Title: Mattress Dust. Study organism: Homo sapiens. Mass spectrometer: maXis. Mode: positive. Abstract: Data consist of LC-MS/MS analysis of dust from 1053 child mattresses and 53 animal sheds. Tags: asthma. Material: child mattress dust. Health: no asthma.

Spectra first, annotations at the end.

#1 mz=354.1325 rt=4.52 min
LARGE [>30%]	275.0688 [C18H11O3+ loss of C2H9NO2]; 247.0757 [C17H11O2+]
MEDIUM [5-30%]	354.1361 [precursor]; 276.0710; 323.0914 [C19H15O5+ loss of CH5N]; 305.0771 [C19H13O4+ loss of CH7NO]; 295.0930 [C18H15O4+ loss of C2H5NO]; 336.1235 [C20H18NO4+ loss of H2O]; 265.0841 [C17H13O3+ loss of C3H7NO2]; 248.0790; 293.0801 [C18H13O4+ loss of C2H7NO]; 188.0690 [C11H10NO2+]; 163.0367; 135.0425 [C8H7O2+ methylenedioxybenzyl or methoxybenzoyl]; 277.0758; 217.0644 [C16H9O+]; 306.0829; 161.0571; 173.0618; 237.0876
SMALL [<5%]	174.0652; 245.0585 [C17H9O2+]
#2 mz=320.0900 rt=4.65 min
LARGE [>30%]	320.0907 [precursor]
MEDIUM [5-30%]	292.0956 [C18H14NO3+ loss of CO]; 262.0827; 318.0761; 290.0808 [C18H12NO3+ loss of CH2O]; 277.0746; 291.0844
SMALL [<5%]	293.0982; 234.0868
#3 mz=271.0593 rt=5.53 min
LARGE [>30%]	271.0607 [precursor]
MEDIUM [5-30%]	119.0498 [C8H7O+]; 153.0195 [C7H5O4+]; 163.0438
#4 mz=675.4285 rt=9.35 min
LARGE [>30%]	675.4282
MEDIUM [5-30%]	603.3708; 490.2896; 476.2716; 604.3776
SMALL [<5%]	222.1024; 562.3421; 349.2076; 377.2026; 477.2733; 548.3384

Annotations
1 (354.1325): Putatively Chelidonine (C20H19NO5, [M+H]+): CN1Cc2c(ccc3c2OCO3)C2C(O)Cc3cc4c(cc3C21)OCO4 A positional isomer or stereoisomer could give the same spectrum.
2 (320.0900): Putatively Coptisine (C19H14NO4, [M]+): c1c2c(cc3c1OCO3)-c1cc3ccc4c(c3c[n+]1CC2)OCO4
3 (271.0593): Ion formula C15H11O5+; adduct and structure open. Estimated probability 1.00.
4 (675.4285): C34H60N4NaO8+; most likely C34H60N4O8 as [M+Na]+. No structure assigned. Estimated probability 0.95.
Ranked candidates for C34H60N4O8 [M+Na]+: CC(C)CC1NC(=O)C(C(C)C)NC(=O)C(C(C)C)OC(=O)C(CC(C)C)N(C)C(=O)C(C(C)C)NC(=O)C(CC(C)C)OC1=O: 0.06; Sporidesmolide II, CCC(C)C1N=C(O)C(C(C)C)OC(=O)C(CC(C)C)N(C)C(=O)C(C(C)C)N=C(O)C(C(C)C)OC(=O)C(CC(C)C)N=C1O: 0.05; CC(C)CC1C(=O)OC(C(C)C)C(=O)NC(C(C)C)C(=O)N(C)C(CC(C)C)C(=O)OC(C(C)C)C(=O)NC(C(C)C)C(=O)N1C (in silico): 0.04; CCC(C)C1C(=O)OC(C(C)C)C(=O)NC(C(C)C)C(=O)N(C)C(CC(C)C)C(=O)OC(C(C)C)C(=O)NC(C(C)C)C(=O)N1C (in silico): 0.03; not listed: 0.82
